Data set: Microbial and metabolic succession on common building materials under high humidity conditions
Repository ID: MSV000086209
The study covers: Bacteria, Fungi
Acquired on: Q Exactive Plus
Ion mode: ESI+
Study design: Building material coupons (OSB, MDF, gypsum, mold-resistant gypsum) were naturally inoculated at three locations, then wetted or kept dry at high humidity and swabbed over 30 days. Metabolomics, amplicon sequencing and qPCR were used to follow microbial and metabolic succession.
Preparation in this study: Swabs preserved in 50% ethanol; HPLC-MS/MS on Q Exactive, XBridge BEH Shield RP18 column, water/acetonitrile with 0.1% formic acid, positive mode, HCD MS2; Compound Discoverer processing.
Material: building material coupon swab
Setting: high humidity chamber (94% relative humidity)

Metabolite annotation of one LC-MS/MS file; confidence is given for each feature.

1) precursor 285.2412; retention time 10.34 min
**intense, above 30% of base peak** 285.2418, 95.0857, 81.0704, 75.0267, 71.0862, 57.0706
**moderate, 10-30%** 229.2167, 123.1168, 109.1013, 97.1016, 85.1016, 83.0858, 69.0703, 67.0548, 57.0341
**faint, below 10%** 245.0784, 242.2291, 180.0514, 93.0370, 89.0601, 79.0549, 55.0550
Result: The ion is C17H33O3+. (p = 1.00).
Assigned peaks: 55.0550 C4H7+; 57.0341 C3H5O+; 57.0706 C4H9+; 67.0548 C5H7+; 69.0703 C5H9+; 71.0862 C5H11+; 79.0549 C6H7+; 81.0704 C6H9+; 83.0858 C6H11+; 85.1016 C6H13+; 95.0857 C7H11+; 97.1016 C7H13+; 109.1013 C8H13+; 123.1168 C9H15+; 229.2167 C14H29O2+; 285.2418 C17H33O3+ (precursor)

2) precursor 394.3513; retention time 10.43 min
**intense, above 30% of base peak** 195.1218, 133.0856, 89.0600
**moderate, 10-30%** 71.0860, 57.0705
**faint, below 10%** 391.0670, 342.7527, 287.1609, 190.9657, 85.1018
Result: Likely formula C21H44O5 ([M+NH4]+, ion C21H48NO5+). (p = 0.96).
Assigned peaks: 57.0705 C4H9+; 71.0860 C5H11+; 85.1018 C6H13+; 195.1218 C8H19O5+
Chance of each structure for C21H44O5 [M+NH4]+: 2-[2-[2-(2-tridecoxyethoxy)ethoxy]ethoxy]ethanol, CCCCCCCCCCCCCOCCOCCOCCOCCO, p=30%; 2-[2-[2-[2-(11-methyldodecoxy)ethoxy]ethoxy]ethoxy]ethanol, CC(C)CCCCCCCCCCOCCOCCOCCOCCO, p=5%; something else, p=65%

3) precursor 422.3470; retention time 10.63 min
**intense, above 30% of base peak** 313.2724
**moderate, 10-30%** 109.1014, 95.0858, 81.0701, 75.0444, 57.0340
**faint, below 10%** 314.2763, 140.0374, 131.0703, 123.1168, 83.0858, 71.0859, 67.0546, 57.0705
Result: Likely formula C22H44O6 ([M+NH4]+, ion C22H48NO6+). (p = 0.99).
Assigned peaks: 57.0340 C3H5O+; 57.0705 C4H9+; 67.0546 C5H7+; 71.0859 C5H11+; 75.0444 C3H7O2+; 81.0701 C6H9+; 83.0858 C6H11+; 95.0858 C7H11+; 109.1014 C8H13+; 123.1168 C9H15+; 131.0703 C6H11O3+; 313.2724 C19H37O3+
Chance of each structure for C22H44O6 [M+NH4]+: [3-(2,3-dihydroxypropoxy)-2-hydroxypropyl] hexadecanoate, CCCCCCCCCCCCCCCC(=O)OCC(O)COCC(O)CO, p=42%; CC(C)CCCCCCCCCCCCC(=O)OCC(O)COCC(O)CO, p=5%; CCCCCCCCCCCCCCCC(=O)OC(CO)COCC(O)CO (in silico), p=5%; [2-(2,3-dihydroxypropoxy)-3-hydroxypropyl] hexadecanoate, CCCCCCCCCCCCCCCC(=O)OCC(CO)OCC(O)CO, p=4%; something else, p=44%

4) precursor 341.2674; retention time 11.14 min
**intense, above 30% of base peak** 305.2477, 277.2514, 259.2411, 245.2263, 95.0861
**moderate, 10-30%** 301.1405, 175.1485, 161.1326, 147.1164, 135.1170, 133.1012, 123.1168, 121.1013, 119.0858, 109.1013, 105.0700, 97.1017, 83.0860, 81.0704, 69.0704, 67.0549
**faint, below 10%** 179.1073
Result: Likely formula C20H36O4 ([M+H]+, ion C20H37O4+). (p = 0.95).
Assigned peaks: 67.0549 C5H7+; 69.0704 C5H9+; 81.0704 C6H9+; 83.0860 C6H11+; 95.0861 C7H11+; 97.1017 C7H13+; 105.0700 C8H9+; 109.1013 C8H13+; 119.0858 C9H11+; 121.1013 C9H13+; 123.1168 C9H15+; 133.1012 C10H13+; 135.1170 C10H15+; 147.1164 C11H15+; 161.1326 C12H17+; 175.1485 C13H19+; 179.1073 C11H15O2+; 245.2263 C18H29+; 259.2411 C19H31+; 277.2514 C19H33O+; 305.2477 C20H33O2+

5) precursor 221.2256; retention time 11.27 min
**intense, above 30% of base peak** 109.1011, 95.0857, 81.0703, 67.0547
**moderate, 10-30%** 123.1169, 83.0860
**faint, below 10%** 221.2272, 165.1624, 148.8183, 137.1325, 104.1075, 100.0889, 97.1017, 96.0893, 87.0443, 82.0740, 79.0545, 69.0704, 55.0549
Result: The ion is C16H29+. (p = 1.00).
Assigned peaks: 67.0547 C5H7+; 69.0704 C5H9+; 81.0703 C6H9+; 83.0860 C6H11+; 95.0857 C7H11+; 97.1017 C7H13+; 109.1011 C8H13+; 123.1169 C9H15+; 137.1325 C10H17+; 221.2272 C16H29+ (precursor)

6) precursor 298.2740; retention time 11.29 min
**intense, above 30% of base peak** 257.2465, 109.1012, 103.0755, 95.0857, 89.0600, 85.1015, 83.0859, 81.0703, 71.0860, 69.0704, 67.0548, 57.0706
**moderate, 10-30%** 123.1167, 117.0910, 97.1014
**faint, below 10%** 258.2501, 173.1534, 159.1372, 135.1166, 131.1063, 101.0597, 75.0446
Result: The ion is C18H36NO2+. (p = 1.00).
Assigned peaks: 57.0706 C4H9+; 67.0548 C5H7+; 69.0704 C5H9+; 71.0860 C5H11+; 75.0446 C3H7O2+; 81.0703 C6H9+; 83.0859 C6H11+; 85.1015 C6H13+; 95.0857 C7H11+; 97.1014 C7H13+; 101.0597 C5H9O2+; 103.0755 C5H11O2+; 109.1012 C8H13+; 117.0910 C6H13O2+; 123.1167 C9H15+; 131.1063 C7H15O2+; 135.1166 C10H15+; 159.1372 C9H19O2+; 173.1534 C10H21O2+; 257.2465 C16H33O2+

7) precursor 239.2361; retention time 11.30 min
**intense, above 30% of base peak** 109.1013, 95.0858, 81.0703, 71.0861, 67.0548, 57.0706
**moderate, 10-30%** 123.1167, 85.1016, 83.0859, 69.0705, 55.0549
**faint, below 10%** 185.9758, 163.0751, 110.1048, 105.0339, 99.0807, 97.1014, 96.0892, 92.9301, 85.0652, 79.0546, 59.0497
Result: The ion is C16H31O+. Class: Fatty Acyls. (p = 1.00).
Assigned peaks: 55.0549 C4H7+; 57.0706 C4H9+; 67.0548 C5H7+; 69.0705 C5H9+; 71.0861 C5H11+; 81.0703 C6H9+; 83.0859 C6H11+; 85.1016 C6H13+; 95.0858 C7H11+; 97.1014 C7H13+; 109.1013 C8H13+; 123.1167 C9H15+

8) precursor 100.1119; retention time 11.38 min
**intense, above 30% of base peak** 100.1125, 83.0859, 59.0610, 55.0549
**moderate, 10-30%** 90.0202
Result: The ion is C6H14N+. Class: Organonitrogen compounds. (p = 1.00).
Assigned peaks: 55.0549 C4H7+; 83.0859 C6H11+; 100.1125 C6H14N+ (precursor)

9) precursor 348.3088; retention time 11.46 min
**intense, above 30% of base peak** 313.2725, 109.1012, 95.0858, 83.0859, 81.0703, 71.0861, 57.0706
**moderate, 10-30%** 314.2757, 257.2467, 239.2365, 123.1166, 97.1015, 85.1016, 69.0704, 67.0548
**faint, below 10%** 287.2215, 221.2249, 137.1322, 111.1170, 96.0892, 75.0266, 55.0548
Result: Level 3: C19H38O4 | [M+NH4]+ | MG 16:0 or isomer. Branching and the place of the chain on the backbone are not determined.
Assigned peaks: 71.0861 C5H11+; 81.0703 C6H9+; 83.0859 C6H11+; 85.1016 C6H13+; 95.0858 C7H11+; 97.1015 C7H13+; 109.1012 C8H13+; 111.1170 C8H15+; 123.1166 C9H15+; 137.1322 C10H17+; 239.2365 C16H31O+; 257.2467 C16H33O2+; 313.2725 C19H37O3+

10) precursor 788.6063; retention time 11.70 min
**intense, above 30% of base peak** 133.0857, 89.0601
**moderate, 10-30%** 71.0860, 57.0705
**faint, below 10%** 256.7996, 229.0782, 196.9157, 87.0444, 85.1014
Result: Likely formula C40H82O13 ([M+NH4]+, ion C40H86NO13+). (p = 0.97).
Assigned peaks: 57.0705 C4H9+; 71.0860 C5H11+; 85.1014 C6H13+; 87.0444 C4H7O2+; 89.0601 C4H9O2+; 133.0857 C6H13O3+
Chance of each structure for C40H82O13 [M+NH4]+: CCCCCCCCCCCCCCCCOCCOCCOCCOCCOCCOCCOCCOCCOCCOCCOCCOCCO, p=48%; CCCCCCCCCCCCC(CC)COCCOCCOCCOCCOCCOCCOCCOCCOCCOCCOCCOCCO, p=3%; something else, p=49%

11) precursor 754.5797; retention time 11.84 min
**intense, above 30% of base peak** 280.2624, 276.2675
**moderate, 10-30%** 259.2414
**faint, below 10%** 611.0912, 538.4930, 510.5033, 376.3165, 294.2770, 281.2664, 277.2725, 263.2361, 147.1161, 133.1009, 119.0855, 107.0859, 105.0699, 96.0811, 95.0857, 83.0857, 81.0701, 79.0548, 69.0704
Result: Likely formula C43H79NO9 ([M+H]+, ion C43H80NO9+). (p = 0.91).
Assigned peaks: 69.0704 C5H9+; 79.0548 C6H7+; 81.0701 C6H9+; 83.0857 C6H11+; 95.0857 C7H11+; 105.0699 C8H9+; 133.1009 C10H13+; 147.1161 C11H15+; 259.2414 C19H31+; 276.2675 C19H34N+; 280.2624 C18H34NO+; 294.2770 C19H36NO+; 510.5033 C36H64N+

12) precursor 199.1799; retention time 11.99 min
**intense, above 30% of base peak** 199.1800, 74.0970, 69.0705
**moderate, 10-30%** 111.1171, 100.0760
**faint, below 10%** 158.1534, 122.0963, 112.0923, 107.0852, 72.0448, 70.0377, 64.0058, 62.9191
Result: Likely formula C11H22N2O ([M+H]+, ion C11H23N2O+). (p = 0.76).
Assigned peaks: 69.0705 C5H9+; 72.0448 C3H6NO+; 74.0970 C4H12N+; 100.0760 C5H10NO+; 107.0852 C8H11+; 111.1171 C8H15+; 122.0963 C8H12N+; 158.1534 C9H20NO+; 199.1800 C11H23N2O+ (precursor)
Chance of each structure for C11H22N2O [M+H]+: 3-cyclohexyl-1,1-diethylurea, CCN(CC)C(=O)NC1CCCCC1, p=29%; something else, p=71%

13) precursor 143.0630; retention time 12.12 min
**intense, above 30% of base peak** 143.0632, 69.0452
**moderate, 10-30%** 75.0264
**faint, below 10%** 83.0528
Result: Likely formula C6H10N2S ([M+H]+, ion C6H11N2S+). (p = 0.91).
Assigned peaks: 69.0452 C3H5N2+; 75.0264 C3H7S+; 143.0632 C6H11N2S+ (precursor)

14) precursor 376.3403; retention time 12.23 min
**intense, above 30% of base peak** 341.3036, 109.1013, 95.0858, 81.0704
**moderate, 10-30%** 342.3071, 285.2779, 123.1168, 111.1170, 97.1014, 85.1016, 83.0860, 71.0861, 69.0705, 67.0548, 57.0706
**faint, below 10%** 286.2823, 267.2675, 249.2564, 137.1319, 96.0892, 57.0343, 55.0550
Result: Tentative: MG 18:0 (C21H42O4, [M+NH4]+).
Assigned peaks: 71.0861 C5H11+; 81.0704 C6H9+; 83.0860 C6H11+; 85.1016 C6H13+; 95.0858 C7H11+; 97.1014 C7H13+; 109.1013 C8H13+; 111.1170 C8H15+; 123.1168 C9H15+; 137.1319 C10H17+; 249.2564 C18H33+; 267.2675 C18H35O+; 285.2779 C18H37O2+; 341.3036 C21H41O3+

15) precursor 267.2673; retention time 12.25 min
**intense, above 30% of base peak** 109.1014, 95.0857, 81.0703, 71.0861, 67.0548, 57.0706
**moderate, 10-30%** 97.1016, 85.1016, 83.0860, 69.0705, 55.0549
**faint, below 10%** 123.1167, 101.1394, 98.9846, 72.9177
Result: The ion is C18H35O+. Class: Fatty Acyls. (p = 1.00).
Assigned peaks: 55.0549 C4H7+; 57.0706 C4H9+; 67.0548 C5H7+; 69.0705 C5H9+; 71.0861 C5H11+; 81.0703 C6H9+; 83.0860 C6H11+; 85.1016 C6H13+; 95.0857 C7H11+; 97.1016 C7H13+; 109.1014 C8H13+; 123.1167 C9H15+

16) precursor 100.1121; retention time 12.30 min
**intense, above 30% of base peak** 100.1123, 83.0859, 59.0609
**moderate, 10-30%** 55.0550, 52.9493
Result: The ion is C6H14N+. (p = 1.00).
Assigned peaks: 55.0550 C4H7+; 83.0859 C6H11+; 100.1123 C6H14N+ (precursor)

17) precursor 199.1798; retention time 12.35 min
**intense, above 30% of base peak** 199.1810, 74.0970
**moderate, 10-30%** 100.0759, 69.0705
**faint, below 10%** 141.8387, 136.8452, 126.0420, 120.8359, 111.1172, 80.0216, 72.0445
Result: Likely formula C11H22N2O ([M+H]+, ion C11H23N2O+). (p = 0.92).
Assigned peaks: 69.0705 C5H9+; 72.0445 C3H6NO+; 74.0970 C4H12N+; 100.0759 C5H10NO+; 111.1172 C8H15+; 199.1810 C11H23N2O+ (precursor)
Chance of each structure for C11H22N2O [M+H]+: 3-cyclohexyl-1,1-diethylurea, CCN(CC)C(=O)NC1CCCCC1, p=20%; something else, p=80%

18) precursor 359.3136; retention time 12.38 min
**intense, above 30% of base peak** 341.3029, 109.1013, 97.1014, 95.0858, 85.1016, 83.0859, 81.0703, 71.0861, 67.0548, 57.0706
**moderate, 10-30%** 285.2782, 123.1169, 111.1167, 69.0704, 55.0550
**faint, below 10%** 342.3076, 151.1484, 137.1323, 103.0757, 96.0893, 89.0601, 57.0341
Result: MG 18:0, C21H42O4, [M+H]+ (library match).
Assigned peaks: 55.0550 C4H7+; 57.0341 C3H5O+; 57.0706 C4H9+; 67.0548 C5H7+; 69.0704 C5H9+; 71.0861 C5H11+; 81.0703 C6H9+; 83.0859 C6H11+; 85.1016 C6H13+; 95.0858 C7H11+; 97.1014 C7H13+; 103.0757 C5H11O2+; 109.1013 C8H13+; 111.1167 C8H15+; 123.1169 C9H15+; 137.1323 C10H17+; 151.1484 C11H19+; 285.2782 C18H37O2+; 341.3029 C21H41O3+

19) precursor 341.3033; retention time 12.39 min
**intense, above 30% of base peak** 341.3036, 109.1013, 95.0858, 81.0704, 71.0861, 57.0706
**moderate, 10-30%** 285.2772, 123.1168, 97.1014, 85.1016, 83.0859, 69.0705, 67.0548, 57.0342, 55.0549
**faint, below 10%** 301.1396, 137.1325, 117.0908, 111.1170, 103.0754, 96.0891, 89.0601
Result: The ion is C21H41O3+. (p = 1.00).
Assigned peaks: 55.0549 C4H7+; 57.0342 C3H5O+; 57.0706 C4H9+; 67.0548 C5H7+; 69.0705 C5H9+; 71.0861 C5H11+; 81.0704 C6H9+; 83.0859 C6H11+; 85.1016 C6H13+; 95.0858 C7H11+; 97.1014 C7H13+; 103.0754 C5H11O2+; 109.1013 C8H13+; 111.1170 C8H15+; 123.1168 C9H15+; 137.1325 C10H17+; 285.2772 C18H37O2+; 341.3036 C21H41O3+ (precursor)

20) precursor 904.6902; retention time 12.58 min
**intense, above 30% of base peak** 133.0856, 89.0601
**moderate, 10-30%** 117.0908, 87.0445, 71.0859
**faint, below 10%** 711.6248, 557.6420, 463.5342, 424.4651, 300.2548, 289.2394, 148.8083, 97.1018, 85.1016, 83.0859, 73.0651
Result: Likely formula C46H94O15 ([M+NH4]+, ion C46H98NO15+). (p = 0.93).
Assigned peaks: 71.0859 C5H11+; 73.0651 C4H9O+; 85.1016 C6H13+; 87.0445 C4H7O2+; 89.0601 C4H9O2+; 117.0908 C6H13O2+; 133.0856 C6H13O3+
Chance of each structure for C46H94O15 [M+NH4]+: CCCCCCCCCCCCCCCCCCOCCOCCOCCOCCOCCOCCOCCOCCOCCOCCOCCOCCOCCOCCO, p=49%; something else, p=51%

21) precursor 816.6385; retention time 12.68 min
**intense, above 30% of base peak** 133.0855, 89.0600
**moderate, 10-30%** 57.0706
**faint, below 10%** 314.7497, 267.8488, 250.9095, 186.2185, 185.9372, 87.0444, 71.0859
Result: Likely formula C42H86O13 ([M+NH4]+, ion C42H90NO13+). (p = 0.93).
Assigned peaks: 57.0706 C4H9+; 71.0859 C5H11+; 87.0444 C4H7O2+; 89.0600 C4H9O2+; 133.0855 C6H13O3+
Chance of each structure for C42H86O13 [M+NH4]+: CCCCCCCCCCCCCCCCCCOCCOCCOCCOCCOCCOCCOCCOCCOCCOCCOCCOCCO, p=49%; something else, p=51%

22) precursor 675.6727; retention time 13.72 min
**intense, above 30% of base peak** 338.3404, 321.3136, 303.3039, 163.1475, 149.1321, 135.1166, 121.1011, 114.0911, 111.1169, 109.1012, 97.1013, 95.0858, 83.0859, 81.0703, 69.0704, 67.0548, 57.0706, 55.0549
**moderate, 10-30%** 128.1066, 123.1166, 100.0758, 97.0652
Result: The ion is C44H87N2O2+. Class: Fatty Acyls. (p = 0.99).
Assigned peaks: 55.0549 C4H7+; 57.0706 C4H9+; 67.0548 C5H7+; 69.0704 C5H9+; 81.0703 C6H9+; 83.0859 C6H11+; 95.0858 C7H11+; 97.0652 C6H9O+; 97.1013 C7H13+; 100.0758 C5H10NO+; 109.1012 C8H13+; 111.1169 C8H15+; 114.0911 C6H12NO+; 121.1011 C9H13+; 123.1166 C9H15+; 128.1066 C7H14NO+; 135.1166 C10H15+; 149.1321 C11H17+; 163.1475 C12H19+; 303.3039 C22H39+; 321.3136 C22H41O+; 338.3404 C22H44NO+

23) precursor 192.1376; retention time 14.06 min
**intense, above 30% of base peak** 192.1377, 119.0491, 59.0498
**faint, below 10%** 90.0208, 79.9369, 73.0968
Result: The ion is C12H18NO+. Class: Benzene and substituted derivatives. (p = 1.00).
Assigned peaks: 59.0498 C3H7O+; 119.0491 C8H7O+; 192.1377 C12H18NO+ (precursor)

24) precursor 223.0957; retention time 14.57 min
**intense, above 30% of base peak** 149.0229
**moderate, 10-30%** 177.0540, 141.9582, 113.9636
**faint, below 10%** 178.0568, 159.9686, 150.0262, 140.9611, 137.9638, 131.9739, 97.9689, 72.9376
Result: [M+H]+ of C12H14O4: Diethyl phthalate, CCOC(=O)c1ccccc1C(=O)OCC. (p = 0.95).
Assigned peaks: 149.0229 C8H5O3+; 177.0540 C10H9O3+
Chance of each structure for C12H14O4 [M+H]+: Diethyl phthalate, CCOC(=O)c1ccccc1C(=O)OCC, p=95%; something else, p=5%
